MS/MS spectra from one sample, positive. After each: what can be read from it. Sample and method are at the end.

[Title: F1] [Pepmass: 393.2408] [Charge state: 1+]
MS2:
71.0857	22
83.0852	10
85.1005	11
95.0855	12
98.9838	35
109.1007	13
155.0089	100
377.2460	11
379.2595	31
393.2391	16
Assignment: The ion is C19H38O6P+. Estimated probability 0.96. tR 1.5 min. Energy setting: 20.
Structure candidates for C19H37O6P [M+H]+, most likely first: CPA(16:0/0:0), CCCCCCCCCCCCCCCC(=O)OCC1COP(=O)(O)O1 0.32 | something else 0.68
Peaks: 71.0857 = C5H11+ | 83.0852 = C6H11+ | 85.1005 = C6H13+ | 95.0855 = C7H11+ | 98.9838 = H4O4P+ | 109.1007 = C8H13+ | 155.0089 = C3H8O5P+ | 393.2391 = precursor

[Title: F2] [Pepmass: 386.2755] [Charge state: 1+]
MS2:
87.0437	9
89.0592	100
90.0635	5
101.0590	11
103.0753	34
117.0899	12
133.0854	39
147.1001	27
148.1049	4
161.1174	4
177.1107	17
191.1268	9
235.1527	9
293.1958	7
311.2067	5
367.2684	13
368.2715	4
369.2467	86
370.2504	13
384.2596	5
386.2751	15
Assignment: Ion C17H40NO8+, likely [M+NH4]+ of C17H36O8; structure open. Class: Organooxygen compounds. Estimated probability 0.94. tR 2.2 min. Energy setting: 20.
Peaks: 87.0437 = C4H7O2+ | 89.0592 = C4H9O2+ | 101.0590 = C5H9O2+ | 103.0753 = C5H11O2+ | 117.0899 = C6H13O2+ | 133.0854 = C6H13O3+ | 147.1001 = C7H15O3+ | 161.1174 = C8H17O3+ | 177.1107 = C8H17O4+ | 191.1268 = C9H19O4+ | 293.1958 = C14H29O6+ loss of C3H11NO2 | 311.2067 = C14H31O7+ loss of C3H9NO | 369.2467 = C17H37O8+ loss of NH3 | 386.2751 = precursor

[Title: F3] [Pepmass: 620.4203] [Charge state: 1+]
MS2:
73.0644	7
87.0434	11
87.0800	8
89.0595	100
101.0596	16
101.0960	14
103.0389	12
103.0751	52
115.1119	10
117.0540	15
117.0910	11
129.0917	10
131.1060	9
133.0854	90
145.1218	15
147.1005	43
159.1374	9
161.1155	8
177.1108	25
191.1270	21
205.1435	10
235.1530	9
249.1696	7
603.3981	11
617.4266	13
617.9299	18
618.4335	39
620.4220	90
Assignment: Ion C28H62NO13+, likely [M+NH4]+ of C28H58O13; structure open. Class: Organooxygen compounds. Estimated probability 0.92. tR 2.3 min. Energy setting: 20.
Peaks: 73.0644 = C4H9O+ | 87.0434 = C4H7O2+ | 87.0800 = C5H11O+ | 89.0595 = C4H9O2+ | 101.0596 = C5H9O2+ | 101.0960 = C6H13O+ | 103.0389 = C4H7O3+ | 103.0751 = C5H11O2+ | 115.1119 = C7H15O+ | 117.0540 = C5H9O3+ | 117.0910 = C6H13O2+ | 129.0917 = C7H13O2+ | 131.1060 = C7H15O2+ | 133.0854 = C6H13O3+ | 145.1218 = C8H17O2+ | 147.1005 = C7H15O3+ | 159.1374 = C9H19O2+ | 161.1155 = C8H17O3+ | 177.1108 = C8H17O4+ | 191.1270 = C9H19O4+ | 205.1435 = C10H21O4+ | 235.1530 = C11H23O5+ | 249.1696 = C12H25O5+ | 603.3981 = C28H59O13+ loss of NH3 | 620.4220 = precursor

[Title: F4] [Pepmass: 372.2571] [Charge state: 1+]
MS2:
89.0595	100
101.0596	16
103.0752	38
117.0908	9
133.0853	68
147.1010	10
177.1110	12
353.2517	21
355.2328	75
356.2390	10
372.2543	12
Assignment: Ion C16H38NO8+, likely [M+NH4]+ of C16H34O8; structure open. Class: Organooxygen compounds. Estimated probability 0.98. tR 2.3 min. Energy setting: 20.
Structure candidates for C16H34O8 [M+NH4]+, most likely first: COCCOCCOCCOCCOCCOCCOCCOC 0.30 | CCOCCOCCOCCOCCOCCOCCOCCO 0.04 | COCCCOCCOCCOCCOCCOCCOCCO (in silico) 0.03 | something else 0.63
Peaks: 89.0595 = C4H9O2+ | 101.0596 = C5H9O2+ | 103.0752 = C5H11O2+ | 117.0908 = C6H13O2+ | 133.0853 = C6H13O3+ | 147.1010 = C7H15O3+ | 177.1110 = C8H17O4+ | 355.2328 = C16H35O8+ loss of NH3 | 372.2543 = precursor

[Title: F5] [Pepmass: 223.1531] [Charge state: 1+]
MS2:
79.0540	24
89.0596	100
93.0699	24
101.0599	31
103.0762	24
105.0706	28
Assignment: Ion C10H23O5+, likely [M+H]+ of C10H22O5; structure open. Estimated probability 0.98. tR 2.4 min. Energy setting: 20.
Structure candidates for C10H22O5 [M+H]+, most likely first: Tetraglyme, COCCOCCOCCOCCOC 0.30 | 1,2,3,4,5-pentamethoxypentane, COCC(OC)C(OC)C(COC)OC 0.04 | something else 0.66
Peaks: 79.0540 = C6H7+ | 89.0596 = C4H9O2+ | 93.0699 = C7H9+ | 101.0599 = C5H9O2+ | 103.0762 = C5H11O2+ | 105.0706 = C8H9+

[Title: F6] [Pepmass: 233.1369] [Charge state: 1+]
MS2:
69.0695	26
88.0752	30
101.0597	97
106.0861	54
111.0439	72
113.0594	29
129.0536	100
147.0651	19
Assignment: Ion C11H21O5+, likely [M+H]+ of C11H20O5; structure open. Estimated probability 0.94. tR 2.5 min. Energy setting: 20.
Structure candidates for C11H20O5 [M+H]+, most likely first: neopentyl glycol adipate, CC(C)(CO)COC(=O)CCCCC(=O)O 0.28 | 6-(5-hydroxypentoxy)-6-oxohexanoic acid, O=C(O)CCCCC(=O)OCCCCCO 0.03 | something else 0.69
Peaks: 69.0695 = C5H9+ | 101.0597 = C5H9O2+ | 111.0439 = C6H7O2+ | 113.0594 = C6H9O2+ | 129.0536 = C6H9O3+ | 147.0651 = C6H11O4+ loss of C5H10O

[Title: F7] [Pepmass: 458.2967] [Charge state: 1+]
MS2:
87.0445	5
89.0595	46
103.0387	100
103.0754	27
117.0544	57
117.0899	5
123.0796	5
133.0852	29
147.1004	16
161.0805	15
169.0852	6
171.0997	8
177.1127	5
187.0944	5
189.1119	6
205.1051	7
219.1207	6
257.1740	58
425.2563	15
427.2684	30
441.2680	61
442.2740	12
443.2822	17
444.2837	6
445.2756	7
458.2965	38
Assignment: Ion C20H44NO10+, likely [M+NH4]+ of C20H40O10; structure open. Estimated probability 0.97. tR 2.5 min. Energy setting: 20.
Structure candidates for C20H40O10 [M+NH4]+, most likely first: COC(=O)COCCOCCOCCOCCOCCOCCOCCOC(C)C 0.16 | CC(C)(C)OC(=O)COCCOCCOCCOCCOCCOCCOCCO 0.12 | something else 0.72
Peaks: 87.0445 = C4H7O2+ | 89.0595 = C4H9O2+ | 103.0387 = C4H7O3+ | 103.0754 = C5H11O2+ | 117.0544 = C5H9O3+ | 117.0899 = C6H13O2+ | 123.0796 = C8H11O+ | 133.0852 = C6H13O3+ | 147.1004 = C7H15O3+ | 161.0805 = C7H13O4+ | 169.0852 = C9H13O3+ | 171.0997 = C9H15O3+ | 177.1127 = C8H17O4+ | 187.0944 = C9H15O4+ | 189.1119 = C9H17O4+ | 205.1051 = C9H17O5+ | 219.1207 = C10H19O5+ | 441.2680 = C20H41O10+ loss of NH3 | 458.2965 = precursor

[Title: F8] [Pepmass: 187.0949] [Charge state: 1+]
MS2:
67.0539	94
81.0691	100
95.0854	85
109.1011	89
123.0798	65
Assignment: Ion C9H15O4+, likely [M+H]+ of C9H14O4; structure open. Estimated probability 0.97. tR 2.6 min. Energy setting: 20.
Peaks: 67.0539 = C5H7+ | 81.0691 = C6H9+ | 95.0854 = C7H11+ loss of C2H4O4 | 109.1011 = C8H13+ loss of CH2O4 | 123.0798 = C8H11O+ loss of CH2O2 + H2O

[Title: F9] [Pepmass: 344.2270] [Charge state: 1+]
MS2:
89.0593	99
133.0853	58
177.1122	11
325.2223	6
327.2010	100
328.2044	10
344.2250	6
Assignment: C14H30O8, seen as [M+NH4]+; assigned to heptaethylene glycol, OCCOCCOCCOCCOCCOCCOCCO. Class: Organooxygen compounds. Estimated probability 0.95. tR 2.6 min. Energy setting: 20.
Structure candidates for C14H30O8 [M+NH4]+, most likely first: heptaethylene glycol, OCCOCCOCCOCCOCCOCCOCCO 0.95 | something else 0.05
Peaks: 89.0593 = C4H9O2+ from *CCOCCO | 133.0853 = C6H13O3+ from *CCOCCOCCO | 177.1122 = C8H17O4+ from *CCOCCOCCOCCO | 327.2010 = C14H31O8+ loss of NH3 | 344.2250 = precursor

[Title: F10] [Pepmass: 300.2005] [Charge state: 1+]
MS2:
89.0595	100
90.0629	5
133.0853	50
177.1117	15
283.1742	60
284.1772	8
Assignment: C12H26O7, seen as [M+NH4]+; assigned to Hexaethylene glycol, OCCOCCOCCOCCOCCOCCO. Class: Organooxygen compounds. Estimated probability 0.94. tR 2.6 min. Energy setting: 20.
Structure candidates for C12H26O7 [M+NH4]+, most likely first: Hexaethylene glycol, OCCOCCOCCOCCOCCOCCO 0.94 | something else 0.06
Peaks: 89.0595 = C4H9O2+ from *CCOCCO | 133.0853 = C6H13O3+ from *CCOCCOCCO | 283.1742 = C12H27O7+ loss of NH3

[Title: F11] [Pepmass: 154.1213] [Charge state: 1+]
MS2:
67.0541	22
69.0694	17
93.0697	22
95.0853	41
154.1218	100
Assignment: The ion is C9H16NO+. Estimated probability 0.99. tR 2.7 min. Energy setting: 20.
Peaks: 67.0541 = C5H7+ loss of C4H9NO | 69.0694 = C5H9+ loss of C4H7NO | 93.0697 = C7H9+ loss of C2H7NO | 95.0853 = C7H11+ loss of C2H5NO | 154.1218 = precursor

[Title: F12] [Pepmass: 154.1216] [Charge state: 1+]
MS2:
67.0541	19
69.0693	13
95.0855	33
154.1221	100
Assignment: The ion is C9H16NO+. Estimated probability 0.99. tR 2.7 min. Energy setting: 20.
Peaks: 67.0541 = C5H7+ loss of C4H9NO | 69.0693 = C5H9+ loss of C4H7NO | 95.0855 = C7H11+ loss of C2H5NO | 154.1221 = precursor

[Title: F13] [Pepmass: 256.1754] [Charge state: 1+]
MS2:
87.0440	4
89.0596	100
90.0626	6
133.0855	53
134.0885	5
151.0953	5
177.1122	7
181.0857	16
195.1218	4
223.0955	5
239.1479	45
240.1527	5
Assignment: C10H22O6, seen as [M+NH4]+; assigned to pentaethylene glycol, OCCOCCOCCOCCOCCO. Class: Organooxygen compounds. Estimated probability 0.90. tR 2.7 min. Energy setting: 20.
Structure candidates for C10H22O6 [M+NH4]+, most likely first: pentaethylene glycol, OCCOCCOCCOCCOCCO 0.90 | something else 0.10
Peaks: 89.0596 = C4H9O2+ from *CCOCCO | 133.0855 = C6H13O3+ from *CCOCCOCCO | 151.0953 = C6H15O4+ from *OCCOCCOCCO | 177.1122 = C8H17O4+ from *CCOCCOCCOCCO | 239.1479 = C10H23O6+ loss of NH3

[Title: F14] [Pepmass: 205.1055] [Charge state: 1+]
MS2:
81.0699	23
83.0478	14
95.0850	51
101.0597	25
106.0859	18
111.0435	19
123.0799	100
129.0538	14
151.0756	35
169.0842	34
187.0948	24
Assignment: Ion C9H17O5+, likely [M+H]+ of C9H16O5; structure open. Estimated probability 0.97. tR 2.8 min. Energy setting: 20.
Peaks: 81.0699 = C6H9+ | 83.0478 = C5H7O+ | 95.0850 = C7H11+ | 101.0597 = C5H9O2+ | 111.0435 = C6H7O2+ loss of C3H10O3 | 123.0799 = C8H11O+ loss of CH6O4 | 129.0538 = C6H9O3+ loss of C3H8O2 | 151.0756 = C9H11O2+ loss of 3 H2O | 169.0842 = C9H13O3+ loss of 2 H2O | 187.0948 = C9H15O4+ loss of H2O

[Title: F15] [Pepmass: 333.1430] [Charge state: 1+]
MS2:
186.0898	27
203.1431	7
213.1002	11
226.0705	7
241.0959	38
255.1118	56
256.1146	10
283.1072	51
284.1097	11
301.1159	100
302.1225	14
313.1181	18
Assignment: Ion C17H21N2O5+, likely [M+H]+ of C17H20N2O5; structure open. Estimated probability 0.94. tR 2.9 min. Energy setting: 20.
Peaks: 186.0898 = C12H12NO+ | 203.1431 = C14H19O+ | 213.1002 = C13H13N2O+ | 226.0705 = C10H12NO5+ | 241.0959 = C14H13N2O2+ loss of C3H8O3 | 255.1118 = C15H15N2O2+ loss of C2H6O3 | 283.1072 = C16H15N2O3+ loss of CH6O2 | 301.1159 = C16H17N2O4+ loss of CH4O

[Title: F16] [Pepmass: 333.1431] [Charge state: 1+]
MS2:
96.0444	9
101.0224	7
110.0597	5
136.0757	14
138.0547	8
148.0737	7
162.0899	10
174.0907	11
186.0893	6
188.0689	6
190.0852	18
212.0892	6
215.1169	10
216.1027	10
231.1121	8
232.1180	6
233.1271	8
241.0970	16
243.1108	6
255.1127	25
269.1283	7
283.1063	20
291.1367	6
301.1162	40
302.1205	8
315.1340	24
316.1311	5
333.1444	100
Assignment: Ion C17H21N2O5+, likely [M+H]+ of C17H20N2O5; structure open. Estimated probability 0.94. tR 3.2 min. Energy setting: 20.
Peaks: 96.0444 = C5H6NO+ | 101.0224 = C4H5O3+ | 110.0597 = C6H8NO+ | 136.0757 = C8H10NO+ | 138.0547 = C7H8NO2+ | 148.0737 = C9H10NO+ | 162.0899 = C10H12NO+ | 174.0907 = C11H12NO+ | 186.0893 = C12H12NO+ | 188.0689 = C11H10NO2+ | 190.0852 = C11H12NO2+ | 212.0892 = C10H14NO4+ | 215.1169 = C13H15N2O+ | 216.1027 = C13H14NO2+ | 231.1121 = C13H15N2O2+ | 233.1271 = C13H17N2O2+ | 241.0970 = C14H13N2O2+ loss of C3H8O3 | 243.1108 = C14H15N2O2+ loss of C3H6O3 | 255.1127 = C15H15N2O2+ loss of C2H6O3 | 269.1283 = C16H17N2O2+ loss of CH2O2 + H2O | 283.1063 = C16H15N2O3+ loss of CH6O2 | 291.1367 = C15H19N2O4+ loss of C2H2O | 301.1162 = C16H17N2O4+ loss of CH4O | 315.1340 = C17H19N2O4+ loss of H2O | 333.1444 = precursor

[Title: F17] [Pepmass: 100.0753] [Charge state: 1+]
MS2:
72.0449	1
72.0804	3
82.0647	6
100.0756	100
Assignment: The ion is C5H10NO+. Estimated probability 1.00. tR 3.5 min. Energy setting: 20.
Peaks: 72.0449 = C3H6NO+ loss of C2H4 | 72.0804 = C4H10N+ loss of CO | 82.0647 = C5H8N+ loss of H2O | 100.0756 = precursor

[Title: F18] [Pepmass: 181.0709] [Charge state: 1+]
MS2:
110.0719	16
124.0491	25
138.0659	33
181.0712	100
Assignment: Ion C7H9N4O2+, likely [M+H]+ of C7H8N4O2; structure open. Estimated probability 0.99. tR 3.8 min. Energy setting: 20.
Structure candidates for C7H8N4O2 [M+H]+, most likely first: Theobromine, Cn1cnc2c1c(=O)[nH]c(=O)n2C 0.16 | 1,7-dimethyl-5H-purine-2,6-dione, CN1C(=O)N=C2N=CN(C)C2C1=O 0.05 | 3,8-dimethylimidazo[1,2-a][1,3,5]triazine-2,4-dione, Cn1c(=O)nc2n(C)ccn2c1=O 0.04 | 3,9-dimethylpurine-2,6-dione, Cn1cnc2c(=O)[nH]c(=O)n(C)c21 0.03 | Cn1c(O)nc2c1cnc(=O)n2C (in silico) 0.03 | something else 0.69
Peaks: 110.0719 = C5H8N3+ loss of C2HNO2 | 124.0491 = C5H6N3O+ loss of C2H3NO | 138.0659 = C6H8N3O+ loss of HNCO | 181.0712 = precursor

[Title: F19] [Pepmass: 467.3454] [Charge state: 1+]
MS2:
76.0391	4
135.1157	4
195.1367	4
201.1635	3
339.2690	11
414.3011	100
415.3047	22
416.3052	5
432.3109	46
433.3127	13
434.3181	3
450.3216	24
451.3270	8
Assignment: Glycoursodeoxycholic acid, CC(CCC(=O)NCC(=O)O)C1CCC2C3C(O)CC4CC(O)CCC4(C)C3CCC12C or a close isomer (C26H43NO5, [M+NH4]+). Class: Steroids and steroid derivatives. Estimated probability 0.99. tR 3.9 min. Energy setting: 20.
Structure candidates for C26H43NO5 [M+NH4]+, most likely first: glycodeoxycholic acid, CC(CCC(=O)NCC(=O)O)C1CCC2C3CCC4CC(O)CCC4(C)C3CC(O)C12C 0.30 | Glycohyodeoxycholic acid, CC(CCC(=O)NCC(=O)O)C1CCC2C3CC(O)C4CC(O)CCC4(C)C3CCC12C 0.16 | Glycoursodeoxycholic acid, CC(CCC(=O)NCC(=O)O)C1CCC2C3C(O)CC4CC(O)CCC4(C)C3CCC12C 0.06 | something else 0.48
Peaks: 76.0391 = C2H6NO2+ | 135.1157 = C10H15+ | 339.2690 = C24H35O+ | 414.3011 = C26H40NO3+ loss of 2 H2O + NH3 | 432.3109 = C26H42NO4+ loss of H2O + NH3 | 450.3216 = C26H44NO5+ loss of NH3

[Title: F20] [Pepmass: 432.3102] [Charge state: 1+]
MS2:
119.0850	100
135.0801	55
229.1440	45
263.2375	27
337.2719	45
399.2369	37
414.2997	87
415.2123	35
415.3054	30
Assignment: The ion is C26H42NO4+. Estimated probability 0.95. tR 3.9 min. Energy setting: 20.
Structure candidates for C26H41NO4 [M+H]+, most likely first: CC(CCC(=O)NCC(=O)O)C1CCC2C3CC=C4CC(O)CCC4(C)C3CCC12C 0.14 | something else 0.86
Peaks: 119.0850 = C9H11+ | 135.0801 = C9H11O+ | 229.1440 = C12H21O4+ | 263.2375 = C18H31O+ | 337.2719 = C21H37O3+ loss of C5H5NO | 414.2997 = C26H40NO3+ loss of H2O

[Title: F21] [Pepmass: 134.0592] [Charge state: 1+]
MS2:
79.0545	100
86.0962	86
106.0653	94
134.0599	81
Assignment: The ion is C8H8NO+. Estimated probability 1.00. tR 4.0 min. Energy setting: 20.
Structure candidates, most likely first: 2-Amino-3-methylbenzoic acid, Cc1cccc(C(=O)O)c1N as [M+H-H2O]+ 0.10 | 2,3-dihydroindol-7-one, O=C1C=CC=C2CCN=C12 as [M+H]+ 0.05 | 2-Oxindole, O=C1Cc2ccccc2N1 as [M+H]+ 0.05 | 2-hydroxycyclohepta-1,3,6-triene-1-carbonitrile, N#CC1=C(O)C=CCC=C1 as [M+H]+ 0.05 | 1,5-dihydrocyclopenta[b]pyridin-4-one, O=c1cc[nH]c2c1CC=C2 as [M+H]+ 0.05 | something else 0.70
Peaks: 79.0545 = C6H7+ loss of C2HNO | 106.0653 = C7H8N+ loss of CO | 134.0599 = precursor

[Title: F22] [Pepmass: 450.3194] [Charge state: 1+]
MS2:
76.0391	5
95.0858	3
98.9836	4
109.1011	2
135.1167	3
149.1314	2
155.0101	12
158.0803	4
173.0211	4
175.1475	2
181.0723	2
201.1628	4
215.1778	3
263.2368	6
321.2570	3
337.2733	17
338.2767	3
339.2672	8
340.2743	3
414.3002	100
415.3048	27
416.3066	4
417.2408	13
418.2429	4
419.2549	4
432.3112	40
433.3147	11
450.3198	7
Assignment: Glycoursodeoxycholic acid, CC(CCC(=O)NCC(=O)O)C1CCC2C3C(O)CC4CC(O)CCC4(C)C3CCC12C or a close isomer (C26H43NO5, [M+H]+). Class: Steroids and steroid derivatives. Estimated probability 0.96. tR 4.0 min. Energy setting: 20.
Peaks: 76.0391 = C2H6NO2+ | 158.0803 = C7H12NO3+ | 263.2368 = C18H31O+ | 337.2733 = C21H37O3+ | 339.2672 = C24H35O+ | 414.3002 = C26H40NO3+ loss of 2 H2O | 432.3112 = C26H42NO4+ loss of H2O | 450.3198 = precursor

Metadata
Sample origin: Homo sapiens
Acquired on: Bruker Impact II QqTOF
Preparation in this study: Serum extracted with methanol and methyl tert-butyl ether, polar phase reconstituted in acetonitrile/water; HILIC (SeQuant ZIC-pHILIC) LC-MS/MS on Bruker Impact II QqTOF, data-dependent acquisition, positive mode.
Study design: Serum metabolomics of adults with NAFLD-related cirrhosis, grouped as compensated or decompensated at baseline. The study asks whether serum metabolic signatures support gut microbial signatures of hepatic decompensation.
Clinical group: decompensated NAFLD-related cirrhosis
Method: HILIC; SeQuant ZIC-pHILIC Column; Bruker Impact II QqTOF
Material: serum
Sample: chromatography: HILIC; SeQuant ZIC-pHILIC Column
Title: Cirrhosis-related metabolomics study
